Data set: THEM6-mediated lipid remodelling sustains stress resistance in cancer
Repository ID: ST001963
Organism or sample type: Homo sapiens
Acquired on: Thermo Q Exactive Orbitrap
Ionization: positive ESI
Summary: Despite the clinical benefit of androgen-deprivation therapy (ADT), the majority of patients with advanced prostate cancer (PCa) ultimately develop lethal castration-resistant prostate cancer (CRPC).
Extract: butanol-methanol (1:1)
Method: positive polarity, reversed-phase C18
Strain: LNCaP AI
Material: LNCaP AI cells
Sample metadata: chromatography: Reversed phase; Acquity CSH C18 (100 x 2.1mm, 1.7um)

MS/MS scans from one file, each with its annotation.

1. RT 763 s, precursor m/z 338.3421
top, above 50% of base peak:
338.342 [C22H44NO+ (precursor)]
high, 15-50%:
83.086 [C6H11+] 97.101 [C7H13+] 303.305 [C22H39+] 321.315 [C22H41O+]
mid, 4-15%:
69.070 [C5H9+] 71.086 [C5H11+] 81.070 [C6H9+] 95.085 [C7H11+] 109.101 [C8H13+] 111.117 [C8H15+] 128.107 [C7H14NO+] 135.117 [C10H15+] 149.133 [C11H17+]
Annotation: FA 22:1 amide, C22H43NO, [M+H]+ (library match). Compound class: fatty acid amide.

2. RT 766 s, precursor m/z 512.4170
top, above 50% of base peak:
89.060 [C4H9O2+] 133.086 [C6H13O3+] 327.201 [C14H31O8+]
high, 15-50%:
177.112 [C8H17O4+]
mid, 4-15%:
85.119 120.879 215.215 256.264 [C16H34NO+] 283.263 396.793
Annotation: Ion C26H58NO8+, likely [M+NH4]+ of C26H54O8; structure open. Class: Organooxygen compounds. (p = 0.95).
Ranked candidates for C26H54O8 [M+NH4]+: Dodecylheptaglycol, CCCCCCCCCCCCOCCOCCOCCOCCOCCOCCOCCO: 0.30; CCCCCCCCCCC(C)OCCOCCOCCOCCOCCOCCOCCO (in silico): 0.05; not listed: 0.65

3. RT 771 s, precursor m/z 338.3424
top, above 50% of base peak:
338.342 [C22H44NO+ (precursor)]
high, 15-50%:
83.086 [C6H11+] 97.101 [C7H13+] 303.305 [C22H39+] 321.316 [C22H41O+]
mid, 4-15%:
57.070 [C4H9+] 69.070 [C5H9+] 71.086 [C5H11+] 81.070 [C6H9+] 95.085 [C7H11+] 109.101 [C8H13+] 111.117 [C8H15+] 135.117 [C10H15+] 149.133 [C11H17+]
Annotation: [M+H]+ of FA 22:1 amide, C22H43NO; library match, given at the level the spectrum supports. Class: fatty acid amide.

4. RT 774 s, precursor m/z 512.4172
top, above 50% of base peak:
89.060 [C4H9O2+] 133.086 [C6H13O3+] 327.201 [C14H31O8+]
high, 15-50%:
177.112 [C8H17O4+] 256.263 [C16H34NO+]
mid, 4-15%:
91.887 283.264 376.732 405.692 463.117 475.250 498.977
Annotation: Ion C26H58NO8+, likely [M+NH4]+ of C26H54O8; structure open. Class: Organooxygen compounds. (p = 0.93).
Ranked candidates for C26H54O8 [M+NH4]+: Dodecylheptaglycol, CCCCCCCCCCCCOCCOCCOCCOCCOCCOCCOCCO: 0.30; CCCCCCCCCCC(C)OCCOCCOCCOCCOCCOCCOCCO (in silico): 0.05; not listed: 0.65

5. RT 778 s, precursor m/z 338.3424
top, above 50% of base peak:
338.342 [C22H44NO+ (precursor)]
high, 15-50%:
57.070 [C4H9+] 81.070 [C6H9+] 83.086 [C6H11+] 95.086 [C7H11+] 97.101 [C7H13+] 303.305 [C22H39+] 321.316 [C22H41O+]
mid, 4-15%:
69.070 [C5H9+] 71.086 [C5H11+] 111.117 [C8H15+] 114.091 [C6H12NO+] 121.101 [C9H13+] 135.117 [C10H15+]
Annotation: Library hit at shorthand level: FA 22:1 amide | C22H43NO | [M+H]+. Double-bond position and branching are not determined. Class: fatty acid amide.

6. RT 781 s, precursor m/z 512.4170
top, above 50% of base peak:
89.060 [C4H9O2+] 133.086 [C6H13O3+] 327.201 [C14H31O8+]
high, 15-50%:
177.113 [C8H17O4+]
mid, 4-15%:
66.064 102.892 174.040 256.264 [C16H34NO+] 283.175 [C12H27O7+] 412.131 502.914
Annotation: Ion C26H58NO8+, likely [M+NH4]+ of C26H54O8; structure open. Class: Organooxygen compounds. (p = 0.95).
Ranked candidates for C26H54O8 [M+NH4]+: Dodecylheptaglycol, CCCCCCCCCCCCOCCOCCOCCOCCOCCOCCOCCO: 0.30; CCCCCCCCCCC(C)OCCOCCOCCOCCOCCOCCOCCO (in silico): 0.05; not listed: 0.65

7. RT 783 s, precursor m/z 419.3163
top, above 50% of base peak:
71.086 [C5H11+] 85.101 [C6H13+] 149.024 [C8H5O3+]
high, 15-50%:
57.070 [C4H9+]
mid, 4-15%:
127.149 [C9H19+] 167.036 177.089 207.099
low, below 4%:
65.041 184.831 191.071 232.739 408.500
Annotation: The ion is best explained as C26H43O4+.

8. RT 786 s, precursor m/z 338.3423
top, above 50% of base peak:
338.342 [C22H44NO+ (precursor)]
high, 15-50%:
83.086 [C6H11+] 95.086 [C7H11+] 97.101 [C7H13+] 111.117 [C8H15+] 135.117 [C10H15+] 149.133 [C11H17+] 303.305 [C22H39+] 321.316 [C22H41O+]
mid, 4-15%:
57.070 [C4H9+] 69.070 [C5H9+] 81.070 [C6H9+] 109.101 [C8H13+] 114.091 [C6H12NO+]
Annotation: FA 22:1 amide, C22H43NO, [M+H]+ (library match). The chain is known only by its carbons and double bonds. (fatty acid amide)

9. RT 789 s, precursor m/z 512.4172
top, above 50% of base peak:
89.060 [C4H9O2+] 133.086 [C6H13O3+] 327.201 [C14H31O8+]
high, 15-50%:
177.112 [C8H17O4+]
mid, 4-15%:
52.895 71.888 256.264 [C16H34NO+] 283.264 298.760 341.796 364.095 451.274
Annotation: Ion C26H58NO8+, likely [M+NH4]+ of C26H54O8; structure open. Class: Organooxygen compounds. (p = 0.94).
Ranked candidates for C26H54O8 [M+NH4]+: Dodecylheptaglycol, CCCCCCCCCCCCOCCOCCOCCOCCOCCOCCOCCO: 0.30; CCCCCCCCCCC(C)OCCOCCOCCOCCOCCOCCOCCO (in silico): 0.05; not listed: 0.65

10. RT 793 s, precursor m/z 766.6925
top, above 50% of base peak:
495.443 [C31H59O4+]
high, 15-50%:
102.128 155.175 361.027 361.246 521.454 650.683 [C43H88NO2+]
Annotation: Ion formula C47H92NO6+; adduct and structure open. Class: Glycerolipids. (p = 0.91)

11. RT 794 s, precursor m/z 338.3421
top, above 50% of base peak:
338.342 [C22H44NO+ (precursor)]
high, 15-50%:
83.085 [C6H11+] 97.101 [C7H13+] 303.304 [C22H39+] 321.316 [C22H41O+]
mid, 4-15%:
57.070 [C4H9+] 69.070 [C5H9+] 71.086 [C5H11+] 81.070 [C6H9+] 95.086 [C7H11+] 109.101 [C8H13+] 111.117 [C8H15+] 135.117 [C10H15+] 149.133 [C11H17+]
Annotation: Lipid FA 22:1 amide (C22H43NO, [M+H]+), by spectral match. The chain is known only by its carbons and double bonds. Belongs to fatty acid amide.

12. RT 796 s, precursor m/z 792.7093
top, above 50% of base peak:
493.426 [C31H57O4+] 521.455 [C33H61O4+]
high, 15-50%:
105.008 172.010 259.216 449.108 568.343 763.732
Annotation: Ion formula probably C49H94NO6+.

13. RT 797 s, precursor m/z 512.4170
top, above 50% of base peak:
89.060 [C4H9O2+] 133.086 [C6H13O3+] 327.201 [C14H31O8+]
high, 15-50%:
177.112 [C8H17O4+]
mid, 4-15%:
51.907 104.082 221.139 [C10H21O5+] 256.263 [C16H34NO+] 283.262 448.457
Annotation: Ion C26H58NO8+, likely [M+NH4]+ of C26H54O8; structure open. Class: Organooxygen compounds. (p = 0.95).
Ranked candidates for C26H54O8 [M+NH4]+: Dodecylheptaglycol, CCCCCCCCCCCCOCCOCCOCCOCCOCCOCCOCCO: 0.30; CCCCCCCCCCC(C)OCCOCCOCCOCCOCCOCCOCCO (in silico): 0.05; not listed: 0.65

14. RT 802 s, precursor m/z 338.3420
top, above 50% of base peak:
338.341 [C22H44NO+ (precursor)]
high, 15-50%:
81.070 [C6H9+] 83.086 [C6H11+] 95.086 [C7H11+] 97.101 [C7H13+] 303.304 [C22H39+] 321.316 [C22H41O+]
mid, 4-15%:
69.070 [C5H9+] 109.101 [C8H13+] 111.117 [C8H15+] 114.092 [C6H12NO+] 128.107 [C7H14NO+] 135.117 [C10H15+] 149.133 [C11H17+]
Annotation: [M+H]+ of FA 22:1 amide, C22H43NO; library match, given at the level the spectrum supports. Double-bond position and branching are not determined. Class: fatty acid amide.

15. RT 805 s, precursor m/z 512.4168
top, above 50% of base peak:
89.060 [C4H9O2+] 133.086 [C6H13O3+] 327.200 [C14H31O8+]
high, 15-50%:
177.112 [C8H17O4+]
mid, 4-15%:
135.824 154.938 256.264 [C16H34NO+] 264.981 350.889 353.104 357.713 368.254 467.928 482.726
Annotation: Ion C26H58NO8+, likely [M+NH4]+ of C26H54O8; structure open. Class: Organooxygen compounds. (p = 0.94).
Ranked candidates for C26H54O8 [M+NH4]+: Dodecylheptaglycol, CCCCCCCCCCCCOCCOCCOCCOCCOCCOCCOCCO: 0.30; CCCCCCCCCCC(C)OCCOCCOCCOCCOCCOCCOCCO (in silico): 0.05; not listed: 0.65

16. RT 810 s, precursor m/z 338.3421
top, above 50% of base peak:
338.341 [C22H44NO+ (precursor)]
high, 15-50%:
57.070 [C4H9+] 83.086 [C6H11+] 95.086 [C7H11+] 97.101 [C7H13+] 109.101 [C8H13+] 111.117 [C8H15+] 303.305 [C22H39+] 321.315 [C22H41O+]
mid, 4-15%:
69.070 [C5H9+] 71.086 [C5H11+] 81.070 [C6H9+] 114.092 [C6H12NO+] 135.117 [C10H15+]
Annotation: C22H43NO, seen as [M+H]+: FA 22:1 amide. Class: fatty acid amide.

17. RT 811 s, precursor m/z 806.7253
top, above 50% of base peak:
535.470 [C34H63O4+]
high, 15-50%:
119.950 220.041 404.234 429.187 540.940 547.469 575.499
Annotation: [M+NH4]+ of TG 47:2, C50H92O6 (rule-based lipid annotation).

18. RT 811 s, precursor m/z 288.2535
top, above 50% of base peak:
88.076 [C4H10NO+] 106.086 [C4H12NO2+]
high, 15-50%:
227.201 [C14H27O2+] 288.253 [C16H34NO3+ (precursor)]
low, below 4%:
70.065
Annotation: [M+H]+ of C16H33NO3: Lauryl diethanolamide, CCCCCCCCCCCC(=O)N(CCO)CCO, or an isomer much like it. Class: Fatty Acyls. (p = 0.99).
Ranked candidates for C16H33NO3 [M+H]+: Lauryl diethanolamide, CCCCCCCCCCCC(=O)N(CCO)CCO: 0.16; not listed: 0.84

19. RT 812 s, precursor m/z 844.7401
top, above 50% of base peak:
573.486 [C37H65O4+]
high, 15-50%:
87.906 119.993 156.816 284.269 343.065 511.476 [C35H61NO+•] 818.270
Annotation: Ion formula C53H98NO6+; adduct and structure open. Class: Glycerolipids. (p = 0.94)

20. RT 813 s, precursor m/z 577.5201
top, above 50% of base peak:
577.519 [C37H69O4+ (precursor)]
high, 15-50%:
81.070 [C6H9+] 95.086 [C7H11+] 97.101 [C7H13+]
mid, 4-15%:
57.070 [C4H9+] 69.070 [C5H9+] 71.086 [C5H11+] 83.086 [C6H11+] 85.101 [C6H13+] 109.101 [C8H13+] 113.134 238.237 265.253 [C18H33O+] 333.124
Annotation: Ion formula C37H69O4+; adduct and structure open. Class: Glycerolipids. (p = 1.00)

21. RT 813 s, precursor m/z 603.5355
top, above 50% of base peak:
603.536 [C39H71O4+ (precursor)]
high, 15-50%:
81.070 [C6H9+] 95.086 [C7H11+] 97.101 [C7H13+] 135.117 [C10H15+] 265.253 [C18H33O+]
mid, 4-15%:
69.070 [C5H9+] 83.085 [C6H11+] 109.102 [C8H13+] 163.148 [C12H19+] 338.903 386.974 406.812 468.249
Annotation: Ion C39H71O4+, likely [M+H-H2O]+ of C39H72O5; structure open. Class: Glycerolipids. (p = 0.96)

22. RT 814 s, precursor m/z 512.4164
top, above 50% of base peak:
89.060 [C4H9O2+] 133.086 [C6H13O3+] 327.201 [C14H31O8+]
high, 15-50%:
177.112 [C8H17O4+]
mid, 4-15%:
77.035 256.263 [C16H34NO+] 283.262 349.796 507.910
Annotation: Ion C26H58NO8+, likely [M+NH4]+ of C26H54O8; structure open. Class: Organooxygen compounds. (p = 0.95).
Ranked candidates for C26H54O8 [M+NH4]+: Dodecylheptaglycol, CCCCCCCCCCCCOCCOCCOCCOCCOCCOCCOCCO: 0.30; CCCCCCCCCCC(C)OCCOCCOCCOCCOCCOCCOCCO (in silico): 0.05; not listed: 0.65

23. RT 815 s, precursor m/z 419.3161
top, above 50% of base peak:
71.086 [C5H11+] 85.101 [C6H13+] 149.024 [C8H5O3+]
high, 15-50%:
57.070 [C4H9+] 207.099
mid, 4-15%:
127.148 [C9H19+] 177.088
low, below 4%:
69.061 334.694
Annotation: Ion C26H43O4+; neutral C26H42O4, RDBE 6; structure open.

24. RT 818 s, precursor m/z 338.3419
top, above 50% of base peak:
338.342 [C22H44NO+ (precursor)]
high, 15-50%:
83.086 [C6H11+] 97.101 [C7H13+] 111.117 [C8H15+] 303.306 [C22H39+] 321.315 [C22H41O+]
mid, 4-15%:
57.070 [C4H9+] 69.070 [C5H9+] 71.086 [C5H11+] 81.070 [C6H9+] 95.086 [C7H11+] 109.101 [C8H13+] 114.091 [C6H12NO+] 121.101 [C9H13+]
Annotation: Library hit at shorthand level: FA 22:1 amide | C22H43NO | [M+H]+. Compound class: fatty acid amide.

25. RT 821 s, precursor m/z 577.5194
top, above 50% of base peak:
577.519 [C37H69O4+ (precursor)]
high, 15-50%:
57.070 [C4H9+] 81.070 [C6H9+] 83.086 [C6H11+] 95.086 [C7H11+] 109.101 [C8H13+]
mid, 4-15%:
67.054 [C5H7+] 69.070 [C5H9+] 71.086 [C5H11+] 85.101 [C6H13+] 97.101 [C7H13+] 123.117 [C9H15+] 239.236 [C16H31O+] 265.253 [C18H33O+]
Annotation: Ion formula probably C37H69O4+.

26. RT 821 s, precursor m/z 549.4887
top, above 50% of base peak:
549.487 [C35H65O4+ (precursor)]
high, 15-50%:
57.070 [C4H9+] 81.070 [C6H9+] 95.086 [C7H11+] 313.273 [C19H37O3+]
mid, 4-15%:
71.086 [C5H11+] 109.102 [C8H13+] 123.117 [C9H15+] 355.402
Annotation: Ion formula C35H65O4+; adduct and structure open. Class: Glycerolipids. (p = 0.93)

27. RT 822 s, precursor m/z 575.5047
top, above 50% of base peak:
575.504 [C37H67O4+ (precursor)]
high, 15-50%:
81.070 [C6H9+] 83.086 [C6H11+] 95.086 [C7H11+] 97.101 [C7H13+] 121.101 [C9H13+]
mid, 4-15%:
67.054 [C5H7+] 69.070 [C5H9+] 93.070 [C7H9+] 109.101 [C8H13+] 111.117 [C8H15+] 135.117 [C10H15+] 237.221 [C16H29O+] 265.253 [C18H33O+]
Annotation: Ion formula C37H67O4+; adduct and structure open. Class: Glycerolipids. (p = 1.00)

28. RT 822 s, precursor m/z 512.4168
top, above 50% of base peak:
89.060 [C4H9O2+] 133.086 [C6H13O3+] 327.202 [C14H31O8+]
high, 15-50%:
177.112 [C8H17O4+]
mid, 4-15%:
224.920 256.264 [C16H34NO+] 297.143 322.809 488.325
Annotation: Ion C26H58NO8+, likely [M+NH4]+ of C26H54O8; structure open. Class: Organooxygen compounds. (p = 0.95).
Ranked candidates for C26H54O8 [M+NH4]+: Dodecylheptaglycol, CCCCCCCCCCCCOCCOCCOCCOCCOCCOCCOCCO: 0.30; CCCCCCCCCCC(C)OCCOCCOCCOCCOCCOCCOCCO (in silico): 0.05; not listed: 0.65

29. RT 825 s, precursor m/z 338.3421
top, above 50% of base peak:
338.342 [C22H44NO+ (precursor)]
high, 15-50%:
83.086 [C6H11+] 97.101 [C7H13+] 135.117 [C10H15+] 303.305 [C22H39+] 321.315 [C22H41O+]
mid, 4-15%:
57.070 [C4H9+] 69.070 [C5H9+] 71.086 [C5H11+] 81.070 [C6H9+] 95.086 [C7H11+] 109.101 [C8H13+] 111.117 [C8H15+] 125.133 [C9H17+]
Annotation: Lipid FA 22:1 amide (C22H43NO, [M+H]+), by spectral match. The chain is known only by its carbons and double bonds. Belongs to fatty acid amide.

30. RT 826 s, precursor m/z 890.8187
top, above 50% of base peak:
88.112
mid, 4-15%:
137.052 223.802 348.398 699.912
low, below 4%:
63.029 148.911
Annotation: Ion formula C56H108NO6+; adduct and structure open. (p = 0.90)

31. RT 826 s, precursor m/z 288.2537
top, above 50% of base peak:
88.076 [C4H10NO+] 106.086 [C4H12NO2+]
high, 15-50%:
227.200 [C14H27O2+] 288.253 [C16H34NO3+ (precursor)]
low, below 4%:
270.242 [C16H32NO2+]
Annotation: Neutral formula C16H33NO3 ([M+H]+); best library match Lauryl diethanolamide, SMILES CCCCCCCCCCCC(=O)N(CCO)CCO. The spectrum does not place double bonds or branches. Class: Fatty Acyls.

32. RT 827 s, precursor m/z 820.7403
top, above 50% of base peak:
521.456 [C33H61O4+] 549.488 [C35H65O4+]
high, 15-50%:
547.474 [C35H63O4+] 575.503 [C37H67O4+]
mid, 4-15%:
81.070 [C6H9+] 95.086 [C7H11+] 109.101 [C8H13+] 121.101 [C9H13+] 135.117 [C10H15+] 237.221 [C16H29O+] 265.253 [C18H33O+] 535.469 577.515 603.532
Annotation: triacylglycerol; TG 48:2; C51H94O6; [M+NH4]+.

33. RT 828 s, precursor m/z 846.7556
top, above 50% of base peak:
180.102 [C10H14NO2+] 547.472 [C35H63O4+] 575.504 [C37H67O4+]
high, 15-50%:
81.070 [C6H9+] 95.086 [C7H11+] 220.133 [C13H18NO2+] 549.485 603.535 [C39H71O4+]
mid, 4-15%:
69.070 [C5H9+] 109.102 [C8H13+] 165.079 [C9H11NO2+•] 192.103 206.118 [C12H16NO2+] 237.222 [C16H29O+]
Annotation: Ion formula C53H100NO6+; adduct and structure open. Class: Glycerolipids. (p = 1.00)
